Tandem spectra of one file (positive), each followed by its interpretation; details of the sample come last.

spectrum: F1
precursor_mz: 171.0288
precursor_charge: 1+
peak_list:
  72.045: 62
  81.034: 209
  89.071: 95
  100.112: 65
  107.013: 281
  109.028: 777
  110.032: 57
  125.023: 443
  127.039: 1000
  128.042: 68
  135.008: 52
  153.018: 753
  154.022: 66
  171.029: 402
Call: Level 2: Gallic acid | C7H6O5 | [M+H]+ | O=C(O)c1cc(O)c(O)c(O)c1 A positional isomer or stereoisomer could give the same spectrum. Belongs to Benzenoids > Benzene and substituted derivatives. Eluted at 0.5 min.
Peak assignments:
171.029 C7H7O5+ precursor
153.018 C7H5O4+ loss of H2O
127.039 C6H7O3+ loss of CO2
125.023 C6H5O3+ loss of CH2O2
109.028 C6H5O2+ loss of CH2O3
81.034 C5H5O+ loss of C2H2O4

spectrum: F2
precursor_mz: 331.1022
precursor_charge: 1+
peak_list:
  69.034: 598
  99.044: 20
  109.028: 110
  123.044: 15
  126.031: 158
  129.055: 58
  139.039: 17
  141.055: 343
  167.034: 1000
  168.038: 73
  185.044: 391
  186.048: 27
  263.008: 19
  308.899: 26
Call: C14H19O9+; most likely C14H18O9 as [M+H]+. No structure assigned. Eluted at 0.6 min.
Peak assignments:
185.044 C8H9O5+ loss of C6H10O4
167.034 C8H7O4+ loss of C6H12O5
141.055 C7H9O3+ loss of C7H10O6
129.055 C6H9O3+
126.031 C6H6O3+•
109.028 C6H5O2+
69.034 C4H5O+

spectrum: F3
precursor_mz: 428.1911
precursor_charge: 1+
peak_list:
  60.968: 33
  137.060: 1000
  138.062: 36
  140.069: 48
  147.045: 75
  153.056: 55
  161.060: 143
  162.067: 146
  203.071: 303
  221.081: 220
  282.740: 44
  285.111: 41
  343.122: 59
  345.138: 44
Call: C20H30NO9+; most likely C20H26O9 as [M+NH4]+. No structure assigned. Eluted at 0.9 min.
Peak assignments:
285.111 C17H17O4+ loss of C3H13NO5
221.081 C12H13O4+
203.071 C12H11O3+
162.067 C10H10O2+•
161.060 C10H9O2+
147.045 C9H7O2+
137.060 C8H9O2+
Candidates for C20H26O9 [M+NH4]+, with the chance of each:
COc1cc(C(O)C(CO)Oc2ccc(C(O)C(O)CO)cc2OC)ccc1O: 0.49
none of these: 0.51

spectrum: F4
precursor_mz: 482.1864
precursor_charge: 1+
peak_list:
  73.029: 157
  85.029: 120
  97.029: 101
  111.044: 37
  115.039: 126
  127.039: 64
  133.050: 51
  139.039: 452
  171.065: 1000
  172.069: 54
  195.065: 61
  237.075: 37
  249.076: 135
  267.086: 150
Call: C19H32NO13+; most likely C19H28O13 as [M+NH4]+. No structure assigned. Class: Organooxygen compounds. Eluted at 0.6 min.
Peak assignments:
249.076 C13H13O5+
195.065 C10H11O4+
171.065 C8H11O4+
139.039 C7H7O3+
133.050 C5H9O4+
127.039 C6H7O3+
115.039 C5H7O3+
97.029 C5H5O2+
85.029 C4H5O2+
73.029 C3H5O2+
Candidates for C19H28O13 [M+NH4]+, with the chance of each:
COc1cc(OC2OC(COC3OCC(O)C(O)C3O)C(O)C(O)C2O)cc(OC)c1O (in silico): 0.15
COc1cc(O)cc(OC)c1OC1OC(COC2OCC(O)C(O)C2O)C(O)C(O)C1O: 0.08
none of these: 0.77

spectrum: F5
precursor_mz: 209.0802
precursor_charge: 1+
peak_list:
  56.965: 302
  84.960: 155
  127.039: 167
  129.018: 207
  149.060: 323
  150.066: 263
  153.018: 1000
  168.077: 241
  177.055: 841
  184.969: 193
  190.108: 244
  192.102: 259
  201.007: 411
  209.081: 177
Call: Composition C11H13O4+; not identified further. Eluted at 0.4 min.
Peak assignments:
209.081 C11H13O4+ precursor
177.055 C10H9O3+ loss of CH4O
153.018 C7H5O4+ loss of C4H8
149.060 C9H9O2+ loss of C2H4O2
129.018 C5H5O4+ loss of C6H8
127.039 C6H7O3+ loss of C5H6O
Candidates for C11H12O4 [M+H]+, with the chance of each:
Methyl ferulate, COC(=O)C=Cc1ccc(O)c(OC)c1: 0.10
Sinapaldehyde, COc1cc(C=CC=O)cc(OC)c1O: 0.05
none of these: 0.85

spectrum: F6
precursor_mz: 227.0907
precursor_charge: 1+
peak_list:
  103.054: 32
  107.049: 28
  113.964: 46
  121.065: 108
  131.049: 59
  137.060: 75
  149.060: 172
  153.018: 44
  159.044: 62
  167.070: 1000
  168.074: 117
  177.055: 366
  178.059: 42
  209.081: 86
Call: C11H15O5+; most likely C11H14O5 as [M+H]+. No structure assigned. Eluted at 0.4 min.
Peak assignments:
209.081 C11H13O4+ loss of H2O
177.055 C10H9O3+ loss of CH6O2
167.070 C9H11O3+ loss of C2H4O2
159.044 C10H7O2+ loss of CH8O3
153.018 C7H5O4+ loss of C4H10O
149.060 C9H9O2+ loss of C2H6O3
137.060 C8H9O2+ loss of C3H6O3
131.049 C9H7O+ loss of C2H8O4
121.065 C8H9O+ loss of C3H6O4

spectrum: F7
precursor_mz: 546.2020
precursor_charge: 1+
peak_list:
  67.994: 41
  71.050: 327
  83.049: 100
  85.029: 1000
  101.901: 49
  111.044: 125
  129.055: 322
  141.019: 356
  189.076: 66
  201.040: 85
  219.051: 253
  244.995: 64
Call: C20H36NO16+; most likely C20H32O16 as [M+NH4]+. No structure assigned. Class: Organooxygen compounds. Eluted at 0.4 min.
Peak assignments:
219.051 C8H11O7+
201.040 C8H9O6+
189.076 C8H13O5+
141.019 C6H5O4+
129.055 C6H9O3+
111.044 C6H7O2+
85.029 C4H5O2+
83.049 C5H7O+
71.050 C4H7O+

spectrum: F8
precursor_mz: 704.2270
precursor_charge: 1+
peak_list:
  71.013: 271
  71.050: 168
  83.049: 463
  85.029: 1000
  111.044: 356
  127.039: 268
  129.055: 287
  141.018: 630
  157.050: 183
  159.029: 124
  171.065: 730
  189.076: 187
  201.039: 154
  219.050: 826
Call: Composition C26H42NO21+; not identified further. Class: Organooxygen compounds. Eluted at 0.4 min.
Peak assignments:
219.050 C8H11O7+
201.039 C8H9O6+
189.076 C8H13O5+
171.065 C8H11O4+
159.029 C6H7O5+
157.050 C7H9O4+
141.018 C6H5O4+
129.055 C6H9O3+
127.039 C6H7O3+
111.044 C6H7O2+
85.029 C4H5O2+
83.049 C5H7O+
71.050 C4H7O+
71.013 C3H3O2+

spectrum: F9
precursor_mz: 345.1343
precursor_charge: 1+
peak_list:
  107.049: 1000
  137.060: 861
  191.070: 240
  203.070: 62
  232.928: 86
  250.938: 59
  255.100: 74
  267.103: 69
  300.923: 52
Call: Composition C19H21O6+; not identified further. Eluted at 0.9 min.
Peak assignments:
255.100 C16H15O3+ loss of C3H6O3
203.070 C12H11O3+ loss of C7H10O3
191.070 C11H11O3+ loss of C8H10O3
137.060 C8H9O2+
107.049 C7H7O+

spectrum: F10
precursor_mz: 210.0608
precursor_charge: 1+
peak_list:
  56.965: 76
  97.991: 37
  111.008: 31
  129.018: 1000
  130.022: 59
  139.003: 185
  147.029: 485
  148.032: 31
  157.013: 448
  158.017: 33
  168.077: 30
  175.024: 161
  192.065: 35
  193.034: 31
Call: Citric acid, C6H8O7, [M+NH4]+, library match (level 2). SMILES O=C(O)CC(O)(CC(=O)O)C(=O)O. (Organic acids and derivatives > Carboxylic acids and derivatives). Eluted at 0.4 min.
Peak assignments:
193.034 C6H9O7+ loss of NH3
175.024 C6H7O6+ loss of H2O + NH3
157.013 C6H5O5+ loss of 2 H2O + NH3
147.029 C5H7O5+ loss of CH5NO2
129.018 C5H5O4+ loss of CH7NO3
111.008 C5H3O3+ loss of CH9NO4

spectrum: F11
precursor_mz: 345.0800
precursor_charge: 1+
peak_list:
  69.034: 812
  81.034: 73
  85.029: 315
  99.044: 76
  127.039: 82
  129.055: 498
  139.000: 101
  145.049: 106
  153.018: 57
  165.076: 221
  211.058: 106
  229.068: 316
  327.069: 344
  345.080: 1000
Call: C12H18NaO10+; most likely C12H18O10 as [M+Na]+. No structure assigned. Eluted at 0.3 min.
Peak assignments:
345.080 C12H18NaO10+ precursor
327.069 C12H16NaO9+ loss of H2O
229.068 C8H14NaO6+ loss of C4H4O4
211.058 C8H12NaO5+ loss of C4H6O5
165.076 C6H13O5+ loss of C6H5NaO5
153.018 C7H5O4+ loss of C5H13NaO6
145.049 C6H9O4+
139.000 C4H4NaO4+
129.055 C6H9O3+
127.039 C6H7O3+
99.044 C5H7O2+
85.029 C4H5O2+
81.034 C5H5O+
69.034 C4H5O+

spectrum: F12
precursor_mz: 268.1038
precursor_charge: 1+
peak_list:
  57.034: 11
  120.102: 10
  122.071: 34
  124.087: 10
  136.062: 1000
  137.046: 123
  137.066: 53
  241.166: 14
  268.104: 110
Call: [M+H]+ of C10H13N5O4: Adenosine, Nc1ncnc2c1ncn2C1OC(CO)C(O)C1O. Class: Purine nucleosides. Eluted at 0.4 min.
Peak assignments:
268.104 C10H14N5O4+ precursor
137.046 C5H5N4O+ loss of C5H9NO3
136.062 C5H6N5+ protonated adenine
Candidates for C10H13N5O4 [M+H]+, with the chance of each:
Adenosine, Nc1ncnc2c1ncn2C1OC(CO)C(O)C1O: 0.92
none of these: 0.08

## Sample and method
Species: Mus musculus
Instrument: Q Exactive
Preparation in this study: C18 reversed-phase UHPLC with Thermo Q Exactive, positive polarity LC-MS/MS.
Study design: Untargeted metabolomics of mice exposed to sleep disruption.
Treatment: sleep disruption (group not specified)
Strain: C57BL/6N
Method: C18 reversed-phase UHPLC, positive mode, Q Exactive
Study: ONR MouseStudy
Keywords: Sleep disruption
